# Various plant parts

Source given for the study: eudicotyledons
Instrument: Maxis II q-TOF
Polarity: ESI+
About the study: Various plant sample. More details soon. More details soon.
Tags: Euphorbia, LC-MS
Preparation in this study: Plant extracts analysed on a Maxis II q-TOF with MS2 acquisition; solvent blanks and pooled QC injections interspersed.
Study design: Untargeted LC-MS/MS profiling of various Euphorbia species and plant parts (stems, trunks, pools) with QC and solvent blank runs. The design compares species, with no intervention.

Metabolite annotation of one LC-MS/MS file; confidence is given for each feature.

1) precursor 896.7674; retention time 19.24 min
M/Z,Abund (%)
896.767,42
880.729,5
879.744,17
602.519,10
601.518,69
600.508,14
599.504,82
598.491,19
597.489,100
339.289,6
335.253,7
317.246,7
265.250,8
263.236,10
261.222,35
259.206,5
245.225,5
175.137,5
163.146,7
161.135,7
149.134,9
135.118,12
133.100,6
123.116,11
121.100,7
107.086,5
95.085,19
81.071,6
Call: triacylglycerol; TG 54:6; C57H98O6; [M+NH4]+.
Fragment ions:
- m/z 95.085 C7H11+
- m/z 107.086 C8H11+
- m/z 259.206 C18H27O+
- m/z 261.222 C18H29O+
- m/z 339.289 C21H39O3+
- m/z 597.489 C39H65O4+
- m/z 599.504 C39H67O4+
- m/z 601.518 C39H69O4+
- m/z 879.744 C57H99O6+ (loss of NH3)
- m/z 896.767 precursor

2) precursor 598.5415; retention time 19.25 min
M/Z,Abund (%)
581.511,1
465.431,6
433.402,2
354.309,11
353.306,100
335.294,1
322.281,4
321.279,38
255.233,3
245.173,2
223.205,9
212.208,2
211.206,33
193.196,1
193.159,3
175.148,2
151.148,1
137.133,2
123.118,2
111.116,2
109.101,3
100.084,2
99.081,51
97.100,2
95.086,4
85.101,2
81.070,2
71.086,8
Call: Ion C36H72NO5+, likely [M+NH4]+ of C36H68O5; structure open.
Fragment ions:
- m/z 71.086 C5H11+
- m/z 99.081 C6H11O+
- m/z 211.206 C14H27O+
- m/z 223.205 C15H27O+
- m/z 321.279 C21H37O2+
- m/z 353.306 C22H41O3+
- m/z 465.431 C30H57O3+

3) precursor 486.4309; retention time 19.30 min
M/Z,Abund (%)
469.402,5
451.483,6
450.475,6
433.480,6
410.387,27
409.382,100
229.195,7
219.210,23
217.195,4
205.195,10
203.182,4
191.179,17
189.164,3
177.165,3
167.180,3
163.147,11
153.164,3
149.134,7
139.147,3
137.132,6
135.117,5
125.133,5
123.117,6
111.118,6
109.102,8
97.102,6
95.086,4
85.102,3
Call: Ion C32H56NO2+, likely [M+NH4]+ of C32H52O2; structure open. Class: Prenol lipids.
Fragment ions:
- m/z 109.102 C8H13+
- m/z 111.118 C8H15+
- m/z 125.133 C9H17+
- m/z 137.132 C10H17+
- m/z 191.179 C14H23+
- m/z 205.195 C15H25+
- m/z 219.210 C16H27+
- m/z 229.195 C17H25+
- m/z 409.382 C30H49+ (loss of C2H7NO2)
Ranked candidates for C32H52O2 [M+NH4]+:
- lupeol acetate, C=C(C)C1CCC2(C)CCC3(C)C(CCC4C5(C)CCC(OC(C)=O)C(C)(C)C5CCC43C)C12, p=0.18
- taraxasterol acetate, C=C1CCC2(C)CCC3(C)C(CCC4C5(C)CCC(OC(C)=O)C(C)(C)C5CCC43C)C2C1C, p=0.12
- Germanicol acetate, CC(=O)OC1CCC2(C)C(CCC3(C)C2CCC2C4=CC(C)(C)CCC4(C)CCC23C)C1(C)C, p=0.09
- other, p=0.61

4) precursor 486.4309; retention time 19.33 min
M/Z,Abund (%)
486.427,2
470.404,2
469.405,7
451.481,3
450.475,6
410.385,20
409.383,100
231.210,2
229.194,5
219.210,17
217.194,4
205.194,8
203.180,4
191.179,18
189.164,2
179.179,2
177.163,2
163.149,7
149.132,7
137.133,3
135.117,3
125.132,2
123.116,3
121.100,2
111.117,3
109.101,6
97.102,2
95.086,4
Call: Ion C32H56NO2+, likely [M+NH4]+ of C32H52O2; structure open. Class: Prenol lipids.
Fragment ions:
- m/z 109.101 C8H13+
- m/z 191.179 C14H23+
- m/z 205.194 C15H25+
- m/z 217.194 C16H25+
- m/z 409.383 C30H49+ (loss of C2H7NO2)
- m/z 469.405 C32H53O2+ (loss of NH3)
- m/z 486.427 precursor
Ranked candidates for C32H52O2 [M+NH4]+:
- lupeol acetate, C=C(C)C1CCC2(C)CCC3(C)C(CCC4C5(C)CCC(OC(C)=O)C(C)(C)C5CCC43C)C12, p=0.19
- taraxasterol acetate, C=C1CCC2(C)CCC3(C)C(CCC4C5(C)CCC(OC(C)=O)C(C)(C)C5CCC43C)C2C1C, p=0.12
- Germanicol acetate, CC(=O)OC1CCC2(C)C(CCC3(C)C2CCC2C4=CC(C)(C)CCC4(C)CCC23C)C1(C)C, p=0.09
- other, p=0.60

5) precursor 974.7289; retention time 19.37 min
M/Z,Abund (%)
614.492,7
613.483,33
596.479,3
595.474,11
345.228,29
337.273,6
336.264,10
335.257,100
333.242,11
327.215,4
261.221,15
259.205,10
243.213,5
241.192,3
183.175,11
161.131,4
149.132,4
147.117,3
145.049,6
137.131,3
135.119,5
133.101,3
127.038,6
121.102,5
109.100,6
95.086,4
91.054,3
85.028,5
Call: Not annotated.

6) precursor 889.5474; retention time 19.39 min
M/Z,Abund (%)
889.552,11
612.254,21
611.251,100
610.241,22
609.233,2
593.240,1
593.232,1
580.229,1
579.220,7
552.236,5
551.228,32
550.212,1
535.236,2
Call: Ion C54H73N4O7+, likely [M+H]+ of C54H72N4O7; structure open. Class: Tetrapyrroles and derivatives.
Fragment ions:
- m/z 551.228 C32H31N4O5+
- m/z 610.241 C34H34N4O7+•
- m/z 611.251 C34H35N4O7+
- m/z 889.552 precursor

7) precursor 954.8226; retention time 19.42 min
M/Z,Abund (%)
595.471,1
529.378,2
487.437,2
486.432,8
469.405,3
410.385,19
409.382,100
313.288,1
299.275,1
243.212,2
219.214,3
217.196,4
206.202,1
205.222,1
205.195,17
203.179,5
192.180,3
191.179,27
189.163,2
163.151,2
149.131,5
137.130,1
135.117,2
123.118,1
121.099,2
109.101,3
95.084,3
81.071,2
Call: Unassigned.

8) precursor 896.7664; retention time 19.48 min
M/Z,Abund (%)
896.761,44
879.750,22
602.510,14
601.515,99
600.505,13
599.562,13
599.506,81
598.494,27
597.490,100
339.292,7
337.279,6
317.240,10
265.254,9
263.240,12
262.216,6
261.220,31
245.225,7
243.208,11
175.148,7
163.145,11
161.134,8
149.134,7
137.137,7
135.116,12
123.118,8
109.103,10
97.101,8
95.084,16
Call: [M+NH4]+ of TG 54:6, C57H98O6 (rule-based lipid annotation).
Fragment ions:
- m/z 97.101 C7H13+
- m/z 262.216 C17H28NO+
- m/z 599.506 C39H67O4+
- m/z 599.562 C37H75O5+
- m/z 896.761 precursor

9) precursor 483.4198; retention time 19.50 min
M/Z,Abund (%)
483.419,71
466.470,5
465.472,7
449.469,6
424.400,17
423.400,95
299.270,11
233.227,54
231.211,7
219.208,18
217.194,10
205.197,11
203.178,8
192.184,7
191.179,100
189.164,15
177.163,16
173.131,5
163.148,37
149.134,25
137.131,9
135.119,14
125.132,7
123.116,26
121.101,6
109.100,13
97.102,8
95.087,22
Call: Composition C33H55O2+; not identified further. This ion alone may not settle the call.
Fragment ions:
- m/z 125.132 C9H17+
- m/z 177.163 C13H21+
- m/z 189.164 C14H21+
- m/z 191.179 C14H23+
- m/z 217.194 C16H25+
- m/z 231.211 C17H27+
- m/z 233.227 C17H29+
- m/z 423.400 C31H51+ (loss of C2H4O2)
- m/z 483.419 precursor

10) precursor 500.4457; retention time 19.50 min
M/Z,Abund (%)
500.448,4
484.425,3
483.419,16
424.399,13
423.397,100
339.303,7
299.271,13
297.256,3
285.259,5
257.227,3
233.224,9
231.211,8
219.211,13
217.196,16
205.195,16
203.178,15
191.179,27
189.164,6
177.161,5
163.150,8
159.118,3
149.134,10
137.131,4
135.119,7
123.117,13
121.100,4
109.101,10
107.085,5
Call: Ion C33H58NO2+, likely [M+NH4]+ of C33H54O2; structure open.
Fragment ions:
- m/z 107.085 C8H11+
- m/z 109.101 C8H13+
- m/z 189.164 C14H21+
- m/z 191.179 C14H23+
- m/z 205.195 C15H25+
- m/z 217.196 C16H25+
- m/z 219.211 C16H27+
- m/z 231.211 C17H27+
- m/z 285.259 C21H33+
- m/z 339.303 C25H39+
- m/z 423.397 C31H51+ (loss of C2H7NO2)
- m/z 483.419 C33H55O2+ (loss of NH3)
- m/z 500.448 precursor

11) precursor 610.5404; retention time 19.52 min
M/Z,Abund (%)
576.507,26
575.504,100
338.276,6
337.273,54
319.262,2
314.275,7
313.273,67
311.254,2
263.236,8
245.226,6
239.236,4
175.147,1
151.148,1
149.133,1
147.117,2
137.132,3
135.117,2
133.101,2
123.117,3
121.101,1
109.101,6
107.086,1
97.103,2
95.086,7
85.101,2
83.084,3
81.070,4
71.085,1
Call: Lipid: DG 16:0_18:2 (C37H68O5, [M+NH4]+).
Fragment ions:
- m/z 95.086 C7H11+
- m/z 109.101 C8H13+
- m/z 239.236 C16H31O+
- m/z 245.226 C18H29+
- m/z 263.236 C18H31O+
- m/z 313.273 C19H37O3+
- m/z 337.273 C21H37O3+
- m/z 575.504 C37H67O4+ (loss of H2O + NH3)

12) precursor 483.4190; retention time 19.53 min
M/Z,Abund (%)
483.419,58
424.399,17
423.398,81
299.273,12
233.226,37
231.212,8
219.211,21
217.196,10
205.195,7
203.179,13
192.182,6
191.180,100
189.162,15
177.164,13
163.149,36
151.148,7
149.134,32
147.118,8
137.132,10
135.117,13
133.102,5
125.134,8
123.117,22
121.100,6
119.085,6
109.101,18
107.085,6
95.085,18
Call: Composition C33H55O2+; not identified further. Possibly an in-source product of 10.
Fragment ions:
- m/z 95.085 C7H11+
- m/z 107.085 C8H11+
- m/z 109.101 C8H13+
- m/z 119.085 C9H11+
- m/z 137.132 C10H17+
- m/z 151.148 C11H19+
- m/z 177.164 C13H21+
- m/z 191.180 C14H23+
- m/z 205.195 C15H25+
- m/z 217.196 C16H25+
- m/z 219.211 C16H27+
- m/z 233.226 C17H29+
- m/z 299.273 C22H35+
- m/z 423.398 C31H51+ (loss of C2H4O2)
- m/z 483.419 precursor

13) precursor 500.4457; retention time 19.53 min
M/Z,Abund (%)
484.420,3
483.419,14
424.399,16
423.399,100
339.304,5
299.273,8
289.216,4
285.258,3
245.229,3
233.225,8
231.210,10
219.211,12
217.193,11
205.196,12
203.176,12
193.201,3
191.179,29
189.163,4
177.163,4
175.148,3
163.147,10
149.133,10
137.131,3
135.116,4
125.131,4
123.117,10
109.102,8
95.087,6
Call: Ion C33H58NO2+, likely [M+NH4]+ of C33H54O2; structure open.
Fragment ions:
- m/z 109.102 C8H13+
- m/z 191.179 C14H23+
- m/z 205.196 C15H25+
- m/z 219.211 C16H27+
- m/z 231.210 C17H27+
- m/z 233.225 C17H29+
- m/z 299.273 C22H35+
- m/z 339.304 C25H39+
- m/z 423.399 C31H51+ (loss of C2H7NO2)
- m/z 483.419 C33H55O2+ (loss of NH3)

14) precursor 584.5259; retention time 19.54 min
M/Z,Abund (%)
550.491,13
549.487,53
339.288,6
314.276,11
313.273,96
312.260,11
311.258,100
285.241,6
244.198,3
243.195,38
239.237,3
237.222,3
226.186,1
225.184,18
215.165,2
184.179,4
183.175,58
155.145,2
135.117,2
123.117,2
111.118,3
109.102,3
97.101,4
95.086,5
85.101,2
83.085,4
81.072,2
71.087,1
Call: Lipid: DG 32:1 (C35H66O5, [M+NH4]+).
Fragment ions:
- m/z 83.085 C6H11+
- m/z 95.086 C7H11+
- m/z 97.101 C7H13+
- m/z 183.175 C12H23O+
- m/z 225.184 C14H25O2+
- m/z 243.195 C14H27O3+
- m/z 285.241 C17H33O3+
- m/z 311.258 C19H35O3+
- m/z 313.273 C19H37O3+
- m/z 339.288 C21H39O3+
- m/z 549.487 C35H65O4+ (loss of H2O + NH3)

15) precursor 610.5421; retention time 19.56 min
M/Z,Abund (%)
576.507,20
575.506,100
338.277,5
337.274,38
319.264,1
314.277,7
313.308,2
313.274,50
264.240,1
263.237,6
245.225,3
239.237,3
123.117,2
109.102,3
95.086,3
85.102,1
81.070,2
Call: Lipid: DG 16:0_18:2 (C37H68O5, [M+NH4]+).
Fragment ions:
- m/z 263.237 C18H31O+
- m/z 313.274 C19H37O3+
- m/z 337.274 C21H37O3+
- m/z 575.506 C37H67O4+ (loss of H2O + NH3)

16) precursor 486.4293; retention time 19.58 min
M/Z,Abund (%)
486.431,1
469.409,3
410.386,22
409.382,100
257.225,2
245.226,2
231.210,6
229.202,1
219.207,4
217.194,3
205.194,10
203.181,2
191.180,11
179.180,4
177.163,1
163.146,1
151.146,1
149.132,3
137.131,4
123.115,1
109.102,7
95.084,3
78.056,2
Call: Ion C32H56NO2+, likely [M+NH4]+ of C32H52O2; structure open.
Fragment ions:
- m/z 109.102 C8H13+
- m/z 191.180 C14H23+
- m/z 205.194 C15H25+
- m/z 231.210 C17H27+
- m/z 409.382 C30H49+ (loss of C2H7NO2)
- m/z 486.431 precursor
Ranked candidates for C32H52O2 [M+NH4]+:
- lupeol acetate, C=C(C)C1CCC2(C)CCC3(C)C(CCC4C5(C)CCC(OC(C)=O)C(C)(C)C5CCC43C)C12, p=0.19
- taraxasterol acetate, C=C1CCC2(C)CCC3(C)C(CCC4C5(C)CCC(OC(C)=O)C(C)(C)C5CCC43C)C2C1C, p=0.12
- Germanicol acetate, CC(=O)OC1CCC2(C)C(CCC3(C)C2CCC2C4=CC(C)(C)CCC4(C)CCC23C)C1(C)C, p=0.09
- other, p=0.60

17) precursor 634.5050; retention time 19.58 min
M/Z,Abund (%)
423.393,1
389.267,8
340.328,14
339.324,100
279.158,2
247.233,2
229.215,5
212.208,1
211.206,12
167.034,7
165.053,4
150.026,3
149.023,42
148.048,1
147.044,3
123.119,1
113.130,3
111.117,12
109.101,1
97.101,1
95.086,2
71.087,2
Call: Ion C38H68NO6+, likely [M+NH4]+ of C38H64O6; structure open. Class: Benzene and substituted derivatives.
Fragment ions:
- m/z 111.117 C8H15+
- m/z 149.023 C8H5O3+
- m/z 167.034 C8H7O4+
- m/z 211.206 C14H27O+
- m/z 339.324 C22H43O2+
- m/z 389.267 C24H37O4+

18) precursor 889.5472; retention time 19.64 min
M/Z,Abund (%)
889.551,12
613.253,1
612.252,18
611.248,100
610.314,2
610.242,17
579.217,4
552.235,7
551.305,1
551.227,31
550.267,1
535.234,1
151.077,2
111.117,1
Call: Ion C54H73N4O7+, likely [M+H]+ of C54H72N4O7; structure open. Class: Tetrapyrroles and derivatives.
Fragment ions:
- m/z 551.227 C32H31N4O5+
- m/z 610.242 C34H34N4O7+•
- m/z 611.248 C34H35N4O7+
- m/z 889.551 precursor

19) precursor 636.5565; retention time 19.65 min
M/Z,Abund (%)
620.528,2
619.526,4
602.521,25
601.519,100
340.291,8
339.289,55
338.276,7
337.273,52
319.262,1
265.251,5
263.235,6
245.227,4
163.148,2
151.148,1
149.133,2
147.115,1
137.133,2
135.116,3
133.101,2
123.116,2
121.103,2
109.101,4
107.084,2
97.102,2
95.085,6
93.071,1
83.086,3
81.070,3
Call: Lipid: DG 18:1_18:2 (C39H70O5, [M+NH4]+).
Fragment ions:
- m/z 95.085 C7H11+
- m/z 245.227 C18H29+
- m/z 337.273 C21H37O3+
- m/z 339.289 C21H39O3+
- m/z 601.519 C39H69O4+ (loss of H2O + NH3)

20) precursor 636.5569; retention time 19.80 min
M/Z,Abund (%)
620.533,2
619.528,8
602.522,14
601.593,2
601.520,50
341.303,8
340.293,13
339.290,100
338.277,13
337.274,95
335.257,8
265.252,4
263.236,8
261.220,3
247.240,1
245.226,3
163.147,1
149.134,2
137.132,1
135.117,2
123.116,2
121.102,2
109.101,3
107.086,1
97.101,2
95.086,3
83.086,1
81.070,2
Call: Lipid: DG 18:1_18:2 (C39H70O5, [M+NH4]+).
Fragment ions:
- m/z 263.236 C18H31O+
- m/z 335.257 C21H35O3+
- m/z 337.274 C21H37O3+
- m/z 339.290 C21H39O3+
- m/z 601.520 C39H69O4+ (loss of H2O + NH3)
- m/z 619.528 C39H71O5+ (loss of NH3)

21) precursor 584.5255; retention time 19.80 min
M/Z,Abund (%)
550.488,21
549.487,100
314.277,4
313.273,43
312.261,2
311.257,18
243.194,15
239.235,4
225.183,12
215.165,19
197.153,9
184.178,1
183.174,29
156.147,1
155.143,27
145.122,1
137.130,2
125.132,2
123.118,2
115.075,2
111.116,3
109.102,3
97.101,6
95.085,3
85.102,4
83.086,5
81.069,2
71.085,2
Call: DG 32:1, C35H66O5, [M+NH4]+; diacylglycerol by its class-specific fragments.
Fragment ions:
- m/z 83.086 C6H11+
- m/z 97.101 C7H13+
- m/z 155.143 C10H19O+
- m/z 183.174 C12H23O+
- m/z 197.153 C12H21O2+
- m/z 215.165 C12H23O3+
- m/z 243.194 C14H27O3+
- m/z 311.257 C19H35O3+
- m/z 313.273 C19H37O3+
- m/z 549.487 C35H65O4+ (loss of H2O + NH3)

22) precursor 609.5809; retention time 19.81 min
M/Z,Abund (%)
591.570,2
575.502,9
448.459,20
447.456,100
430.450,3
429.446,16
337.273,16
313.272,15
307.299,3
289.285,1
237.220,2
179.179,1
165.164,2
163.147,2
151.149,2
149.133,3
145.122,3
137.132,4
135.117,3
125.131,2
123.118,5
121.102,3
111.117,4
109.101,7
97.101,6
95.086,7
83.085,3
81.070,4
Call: Tentative composition C39H77O4+.
Fragment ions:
- m/z 95.086 C7H11+
- m/z 97.101 C7H13+
- m/z 109.101 C8H13+
- m/z 313.272 C19H37O3+
- m/z 447.456 C31H59O+
